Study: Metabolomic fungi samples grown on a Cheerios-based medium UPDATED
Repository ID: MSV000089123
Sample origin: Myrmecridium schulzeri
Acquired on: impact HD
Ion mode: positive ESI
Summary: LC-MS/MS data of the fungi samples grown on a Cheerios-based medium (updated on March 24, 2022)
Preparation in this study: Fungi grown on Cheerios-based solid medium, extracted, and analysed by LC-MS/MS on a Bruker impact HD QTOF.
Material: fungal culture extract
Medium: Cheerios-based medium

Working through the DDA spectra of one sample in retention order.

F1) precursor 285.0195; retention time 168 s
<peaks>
1) 108.0423  100 <C4H4N4+•>
2) 156.0096  78 <C4H4N4OS+•>
3) 92.0484  70 <C6H6N+ (*c1ccc(N)cc1)>
4) 130.0151  8
5) 110.0577  8
6) 93.0518  5
7) 157.0139  5
8) 132.0134  5
9) 65.0383  4 <C5H5+>
10) 109.0441  4
11) 111.0419  3
12) 97.0647  3
13) 158.0047  3
14) 119.0828  2
15) 183.0675  2
16) 80.0465  2
17) 139.0722  2
18) 93.0695  2
19) 153.0904  2
20) 133.1019  2
21) 137.0584  2
22) 167.0701  2
23) 81.0677  2
24) 95.0858  2
</peaks>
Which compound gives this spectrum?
Putatively Sulfachloropyridazine (C10H9ClN4O2S, [M+H]+): Nc1ccc(S(=O)(=O)Nc2ccc(Cl)nn2)cc1

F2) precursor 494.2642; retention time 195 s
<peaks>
1) 419.2318  100 <C26H31N2O3+ (C2H5NO2 lost)>
2) 420.2354  28
3) 494.2650  26 <precursor>
4) 176.1417  7 <C12H18N+>
5) 148.1097  7
6) 476.2505  7 <C28H34N3O4+ (H2O lost)>
7) 421.2414  5
8) 188.1422  4 <C13H18N+>
9) 477.2517  4
10) 268.1336  3 <C17H18NO2+>
11) 323.1441  3
12) 265.1001  3
13) 244.0953  2 <C14H14NO3+>
14) 175.1395  2
15) 223.0977  2
16) 123.0781  2
17) 249.1053  2
18) 121.1017  2
19) 279.1229  2
20) 169.0878  2
21) 402.2355  2
22) 139.0794  1
23) 253.1003  1
24) 309.1292  1
25) 127.0378  1
26) 149.1156  1
27) 267.1246  1
28) 401.2184  1
</peaks>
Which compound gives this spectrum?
Level 3: C28H35N3O5 | [M+H]+ | Paraherquamide or isomer | CN1C(=O)C23CC4C1(CN2CCC3(C)O)CC1(C(=O)Nc2c1ccc1c2OC=CC(C)(C)O1)C4(C)C

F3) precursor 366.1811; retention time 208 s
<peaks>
1) 321.1581  100 <C20H21N2O2+ (CH3NO lost)>
2) 167.0807  93 <C8H11N2O2+>
3) 176.1068  68 <C11H14NO+>
4) 235.1415  54
5) 165.0634  44
6) 280.1067  41 <C16H14N3O2+ (C5H10O lost)>
7) 179.1545  32 <C11H19N2+>
8) 310.1912  25 <C19H24N3O+ (C2O2 lost)>
9) 132.0407  23 <C3H6N3O3+>
10) 338.1840  21 <C20H24N3O2+ (CO lost)>
11) 138.1280  20 <C9H16N+>
12) 348.1675  20 <C21H22N3O2+ (H2O lost)>
13) 322.1587  19
14) 188.1033  14 <C7H14N3O3+>
15) 207.1477  14 <C12H19N2O+>
16) 168.0859  14
17) 366.1863  14
18) 123.0803  13
19) 298.1207  13
20) 160.1091  11
21) 309.1700  11
22) 111.0448  11
23) 320.1755  10 <C20H22N3O+ (CH2O2 lost)>
24) 166.0744  10
25) 297.1140  10
26) 303.1493  10 <C20H19N2O+ (CH5NO2 lost)>
27) 253.1141  9
28) 208.1518  9
</peaks>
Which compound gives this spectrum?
[M+H]+ of C21H23N3O3. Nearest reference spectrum Brevianamide A, CC1(C)C2CC34CCCN3C(=O)C2(CC12Nc1ccccc1C2=O)NC4=O; the fit is partial, so an isomer is as likely.

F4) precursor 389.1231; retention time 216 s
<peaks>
1) 305.0638  100 <C15H13O7+ (C5H8O lost)>
2) 290.0407  58 <C14H10O7+•>
3) 275.0553  52 <C14H11O6+>
4) 286.0454  43 <C15H10O6+•>
5) 304.0589  26 <C15H12O7+•>
6) 303.0504  25 <C15H11O7+ (C5H10O lost)>
7) 285.0365  17
8) 301.1035  14
9) 329.1009  13 <C18H17O6+ (C2H4O2 lost)>
10) 306.0669  11
11) 291.0457  10
12) 259.0583  9 <C14H11O5+>
13) 261.0382  9 <C13H9O6+>
14) 260.0330  7
15) 219.0632  7 <C12H11O4+>
16) 287.0530  7 <C15H11O6+>
17) 276.0556  7
18) 289.0299  6
19) 330.1036  6
20) 123.0790  5
21) 232.0323  5
22) 273.1102  5 <C16H17O4+>
23) 149.0246  4
24) 274.0497  4
25) 299.0504  4
26) 277.0557  4
27) 220.0667  4
28) 307.0822  3
</peaks>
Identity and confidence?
Ion C20H21O8+, likely [M+H]+ of C20H20O8; structure open. Confidence 0.97.
Possible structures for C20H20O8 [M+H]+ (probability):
  COc1c(O)c2c3c(c(O)cc(C)c3c1O)C(=O)C(O)(C(C)(C)C(C)=O)C2=O (14%)
  Isomer of aurantionone, COc1c(O)c2c3c(c(C)cc(O)c3c1O)C(=O)C(O)(C(C)(C)C(C)=O)C2=O (14%)
  peniciherqueinone, COc1c(O)c2c3c(c1O)C(=O)C1(O)C(=C3C(C)=C(O)C2=O)OC(C)C1(C)C (4%)
  something else (68%)

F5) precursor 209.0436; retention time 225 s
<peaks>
1) 209.0433  100 <precursor>
2) 136.0145  73 <C7H4O3+•>
3) 138.0297  63 <C7H6O3+•>
4) 166.0246  56 <C8H6O4+•>
5) 181.0479  27 <C9H9O4+ (CO lost)>
6) 179.0341  24 <C9H7O4+ (CH2O lost)>
7) 108.0195  22 <C6H4O2+•>
8) 151.0390  22 <C8H7O3+ (C2H2O2 lost)>
9) 149.0224  22 <C8H5O3+ (C2H4O2 lost)>
10) 135.0065  19
11) 123.0058  15
12) 150.0290  13
13) 121.0273  10 <C7H5O2+ (C3H4O3 lost)>
14) 95.0121  9 <C5H3O2+>
15) 184.0364  9 <C8H8O5+•>
16) 139.0345  9
17) 137.0197  8
18) 125.0578  5
19) 164.0117  5
20) 68.9969  5 <C3HO2+>
21) 167.0249  4
22) 180.0348  4
23) 93.0321  3 <C6H5O+>
24) 120.0165  3
25) 91.0162  3
26) 94.0404  3
27) 124.0090  3
28) 110.0323  3
</peaks>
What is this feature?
The ion is C10H9O5+. Confidence 1.00.
Possible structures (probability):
  5,6-dimethoxy-1-benzofuran-4,7-dione, COC1=C(OC)C(=O)c2occc2C1=O as [M+H]+ (10%)
  COC(=O)c1cc(O)cc(OC)c1C(=O)O as [M+H-H2O]+ (in silico) (9%)
  4,6-dimethoxy-1-benzofuran-2,3-dione, COc1cc(OC)c2c(c1)OC(=O)C2=O as [M+H]+ (6%)
  something else (75%)

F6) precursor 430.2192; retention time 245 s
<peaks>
1) 182.0774  100 <C7H13NNaO3+>
2) 430.2195  52 <precursor>
3) 271.1304  22
4) 183.0822  13
5) 123.0420  5
6) 123.0771  5
7) 253.1913  4
8) 195.0982  3
9) 139.0088  3
10) 169.0840  3
11) 289.1323  3
12) 125.0587  3
13) 225.0695  3
14) 191.0651  3
15) 137.0927  3
16) 427.2664  3
17) 123.1123  3
18) 113.0590  3
19) 209.0755  3
20) 223.0928  2
21) 173.0892  2
22) 233.1209  2
23) 271.2259  2
24) 197.0779  2
25) 272.1356  2
</peaks>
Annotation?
Berkedrimane B, CC(=O)NC(C(=O)OC1CCC(C)(C)C2CC=C3C(=O)OCC3(O)C12C)C(C)C or a close isomer (C22H33NO6, [M+Na]+). Confidence 0.94.

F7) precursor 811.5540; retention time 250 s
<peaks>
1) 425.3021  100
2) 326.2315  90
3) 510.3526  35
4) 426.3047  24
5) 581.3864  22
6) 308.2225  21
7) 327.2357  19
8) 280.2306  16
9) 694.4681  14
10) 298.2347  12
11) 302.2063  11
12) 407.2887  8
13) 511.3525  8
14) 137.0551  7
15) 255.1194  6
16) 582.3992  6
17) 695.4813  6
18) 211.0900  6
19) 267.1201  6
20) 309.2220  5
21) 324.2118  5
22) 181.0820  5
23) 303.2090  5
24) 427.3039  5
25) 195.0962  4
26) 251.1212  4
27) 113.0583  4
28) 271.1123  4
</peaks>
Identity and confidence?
Unassigned.

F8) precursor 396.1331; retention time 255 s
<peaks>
1) 339.1126  100 <C22H15N2O2+ (C2H3NO lost)>
2) 311.1156  90 <C21H15N2O+ (C3H3NO2 lost)>
3) 233.0701  79 <C15H9N2O+>
4) 249.0645  78 <C15H9N2O2+>
5) 310.1085  70 <C21H14N2O+•>
6) 105.0320  43
7) 340.1160  24
8) 312.1208  23
9) 148.0745  22 <C9H10NO+>
10) 234.0745  21
11) 337.0963  18 <C22H13N2O2+ (C2H5NO lost)>
12) 212.1062  17
13) 250.0695  16
14) 199.0845  12
15) 107.0471  12 <C5H5N3+•>
16) 226.1214  11
17) 278.0912  10 <C16H12N3O2+>
18) 255.1490  7
19) 341.1470  7
20) 200.0728  6
21) 309.0997  5 <C21H13N2O+ (C3H5NO2 lost)>
22) 338.1015  5
23) 213.1053  5
24) 118.0632  5
25) 146.0239  5
26) 91.0535  5 <C7H7+ benzyl/tropylium>
27) 321.1021  5 <C22H13N2O+ (C2H5NO2 lost)>
28) 279.0942  4
</peaks>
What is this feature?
[M+H]+ of 6'-methyl-3-phenylspiro[oxirane-2,7'-quinazolino[3,2-a][1,4]benzodiazepine]-5',13'-dione (C24H17N3O3); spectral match. c12ccccc1nc1n(c2=O)-c2ccccc2C(=O)N(C)C12OC2c1ccccc1

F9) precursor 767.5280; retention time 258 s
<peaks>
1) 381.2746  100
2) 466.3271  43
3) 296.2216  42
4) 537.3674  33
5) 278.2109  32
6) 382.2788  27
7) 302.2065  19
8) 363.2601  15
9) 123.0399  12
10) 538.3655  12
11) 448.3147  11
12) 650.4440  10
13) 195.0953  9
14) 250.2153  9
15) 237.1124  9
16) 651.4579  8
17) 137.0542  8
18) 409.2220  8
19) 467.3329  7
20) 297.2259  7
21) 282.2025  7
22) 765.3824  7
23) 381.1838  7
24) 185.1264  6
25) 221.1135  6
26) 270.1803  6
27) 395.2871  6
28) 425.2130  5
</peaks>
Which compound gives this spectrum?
No annotation.

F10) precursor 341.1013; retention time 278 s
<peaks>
1) 313.1071  100 <C18H17O5+ (CO lost)>
2) 257.0431  94 <C14H9O5+ (C5H8O lost)>
3) 326.0775  74 <C18H14O6+•>
4) 341.1009  62 <precursor>
5) 271.0598  22 <C15H11O5+ (C4H6O lost)>
6) 327.0820  17
7) 258.0474  11
8) 314.1108  11
9) 209.0789  9
10) 97.0625  8
11) 298.0828  8
12) 123.0771  8
13) 259.0574  7
14) 135.0790  7 <C9H11O+>
15) 328.0890  7
16) 181.0843  7
17) 183.0631  6
18) 339.1386  5
19) 169.0793  5
20) 101.0627  5
21) 121.0629  5
22) 155.0743  5
23) 315.1108  4
24) 272.0648  4
25) 253.0801  4
26) 124.0829  4
27) 137.0943  4
28) 161.0934  4
</peaks>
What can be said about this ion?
The ion is C19H17O6+. Confidence 1.00.

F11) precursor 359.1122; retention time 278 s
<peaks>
1) 313.1060  100 <C18H17O5+ (CH2O2 lost)>
2) 326.0774  94 <C18H14O6+•>
3) 341.1007  72 <C19H17O6+ (H2O lost)>
4) 257.0432  57 <C14H9O5+>
5) 271.0589  27 <C15H11O5+ (C4H8O2 lost)>
6) 314.1100  25
7) 327.0808  19
8) 342.1047  14
9) 258.0451  8
10) 298.0829  6
11) 323.0892  6 <C19H15O5+ (2 H2O lost)>
12) 308.0647  6
13) 295.0934  5
14) 97.0637  5 <C6H9O+>
15) 328.0852  4
16) 357.1294  3
17) 343.1060  3
18) 229.0473  3
19) 341.0436  3
20) 315.1130  3
21) 272.0655  2
22) 280.0737  2
23) 183.0390  2
24) 209.0788  2
25) 111.0445  2
26) 109.0637  2
27) 101.0574  2
28) 299.0516  2
</peaks>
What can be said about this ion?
Ion C19H19O7+, likely [M+H]+ of C19H18O7; structure open. Confidence 0.99.

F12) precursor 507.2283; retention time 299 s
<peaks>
1) 238.1222  100 <C16H16NO+ (*CC(Cc1ccccc1)NC(=O)c1ccccc1)>
2) 105.0314  48
3) 117.0681  17
4) 239.1273  15
5) 224.1052  14 <C15H14NO+ (*C(Cc1ccccc1)NC(=O)c1ccccc1)>
6) 267.1230  7
7) 256.1311  7 <C16H18NO2+>
8) 193.0786  6
9) 181.0821  6
10) 418.1969  6
11) 97.0619  6
12) 153.0528  5
13) 237.1110  5
14) 119.0834  5
15) 139.0778  5
16) 134.0949  5 <C9H12N+>
17) 416.1978  5
18) 123.0800  5
19) 505.3406  5
20) 219.0633  4 <C12H11O4+>
21) 209.0770  4
22) 251.1217  4
23) 122.0583  4
24) 263.1716  4
25) 106.0352  4
26) 137.0569  4
27) 449.2504  4
28) 123.0411  4
</peaks>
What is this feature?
Best structure, with high confidence: Asperphenamate, O=C(NC(COC(=O)C(Cc1ccccc1)NC(=O)c1ccccc1)Cc1ccccc1)c1ccccc1 (C32H30N2O4, [M+H]+). Confidence 0.94.
Possible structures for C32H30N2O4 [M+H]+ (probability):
  Asperphenamate, O=C(NC(COC(=O)C(Cc1ccccc1)NC(=O)c1ccccc1)Cc1ccccc1)c1ccccc1 (94%)
  something else (6%)

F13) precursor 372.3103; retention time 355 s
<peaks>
1) 106.0484  100 <C3H8NO3+>
2) 88.0383  14 <C3H6NO2+>
3) 95.0840  12
4) 354.2987  11 <C21H40NO3+ (H2O lost)>
5) 60.0435  7
6) 85.1004  7 <C6H13+>
7) 107.0511  6
8) 109.0998  6 <C8H13+>
9) 355.3066  5
10) 81.0682  4
11) 308.2942  4 <C20H38NO+ (CH2O2 + H2O lost)>
12) 83.0850  3 <C6H11+>
13) 183.0618  3
14) 123.1136  3
15) 113.0584  3
16) 97.0980  3
17) 97.0615  2
18) 71.0844  2
19) 107.0840  2
20) 111.1153  2
21) 135.0812  2
22) 239.1165  1
23) 89.0449  1
24) 123.0786  1
25) 165.0486  1
26) 96.0882  1
27) 153.0875  1
28) 121.0613  1
</peaks>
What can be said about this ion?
Ser-C18:0, C21H41NO4, [M+H]+, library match (level 2). SMILES CCCCCCCCCCCCCCCCCC(=O)NC(CO)C(=O)O Chain, branch and double-bond positions are not determined.

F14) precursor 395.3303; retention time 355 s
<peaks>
1) 211.1472  100 <C16H19+>
2) 251.1781  62 <C19H23+>
3) 157.1003  56 <C12H13+>
4) 199.1463  53 <C15H19+>
5) 197.1313  49 <C15H17+>
6) 223.1470  45 <C17H19+>
7) 253.1944  42 <C19H25+>
8) 83.0845  39 <C6H11+>
9) 183.1145  38
10) 185.1328  38 <C14H17+>
11) 169.1001  36 <C13H13+>
12) 69.0694  36 <C5H9+>
13) 213.1624  35 <C16H21+>
14) 159.1165  34 <C12H15+>
15) 209.1304  32 <C16H17+>
16) 225.1620  29 <C17H21+>
17) 143.0831  29
18) 155.0827  25
19) 121.1001  24 <C9H13+>
20) 171.1153  23 <C13H15+>
21) 109.1008  23 <C8H13+>
22) 269.1896  23 <C19H25O+>
23) 135.1143  21
24) 145.0999  21 <C11H13+>
25) 209.0749  19
26) 293.2253  19 <C22H29+>
27) 377.3169  18 <C28H41+ (H2O lost)>
28) 311.2370  18 <C22H31O+ (C6H12 lost)>
</peaks>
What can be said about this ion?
The ion is C28H43O+. Class: Steroids and steroid derivatives. Confidence 1.00.
Possible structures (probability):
  Cerevisterol, CC(C)C(C)C=CC(C)C1CCC2C3=CC(O)C4(O)CC(O)CCC4(C)C3CCC21C as [M+H-2H2O]+ (20%)
  ergosta-5,7,22,24(28)-tetraen-3beta-ol, C=C(C=CC(C)C1CCC2C3=CC=C4CC(O)CCC4(C)C3CCC21C)C(C)C as [M+H]+ (14%)
  2beta,3beta,12alpha-trihydroxyergosta-7,22-diene, CC(C)C(C)C=CC(C)C1CCC2C3=CCC4CC(O)C(O)CC4(C)C3CC(O)C21C as [M+H-2H2O]+ (6%)
  something else (60%)

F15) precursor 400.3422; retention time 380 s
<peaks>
1) 106.0488  100 <C3H8NO3+>
2) 123.0408  17
3) 95.0839  14
4) 197.0764  14
5) 382.3273  12
6) 211.0970  11
7) 139.0747  11 <C8H11O2+>
8) 195.0966  10
9) 267.1151  10
10) 137.0929  8
11) 336.3246  7 <C22H42NO+ (CH2O2 + H2O lost)>
12) 88.0383  7 <C3H6NO2+>
13) 145.0985  7
14) 123.0775  7
15) 211.1492  6 <C16H19+>
16) 163.0729  5
17) 101.0603  5 <C5H9O2+>
18) 193.1219  5 <C12H17O2+>
19) 121.0618  5
20) 398.2788  5
21) 181.0840  5
22) 109.0992  5
23) 209.0775  5
24) 197.1140  5
25) 207.0930  5
26) 97.0622  5
27) 214.1062  5
28) 255.1243  5
</peaks>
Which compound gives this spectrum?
The ion is C23H46NO4+. Class: Carboxylic acids and derivatives. Confidence 1.00.

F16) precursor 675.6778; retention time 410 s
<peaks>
1) 338.3416  100 <C22H44NO+>
2) 339.3449  23
3) 321.3144  18 <C22H41O+>
4) 303.3050  12 <C22H39+>
5) 135.1160  7 <C10H15+>
6) 149.1305  7
7) 322.3185  6
8) 114.0899  5 <C6H12NO+>
9) 111.1151  5
10) 128.1065  5 <C7H14NO+>
11) 97.0995  4
12) 254.2465  4 <C16H32NO+>
13) 121.1003  4
14) 170.1527  4
15) 156.1374  4
16) 125.1308  4
17) 123.0401  4
18) 142.1211  4
19) 123.1150  3
20) 125.0953  3
21) 181.0836  3
22) 184.1689  3
23) 329.1560  3
24) 255.1213  3
25) 137.0567  3
26) 226.2158  3
27) 240.2327  3
28) 304.3080  3
</peaks>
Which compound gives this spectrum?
The ion is C44H87N2O2+. Confidence 0.99.
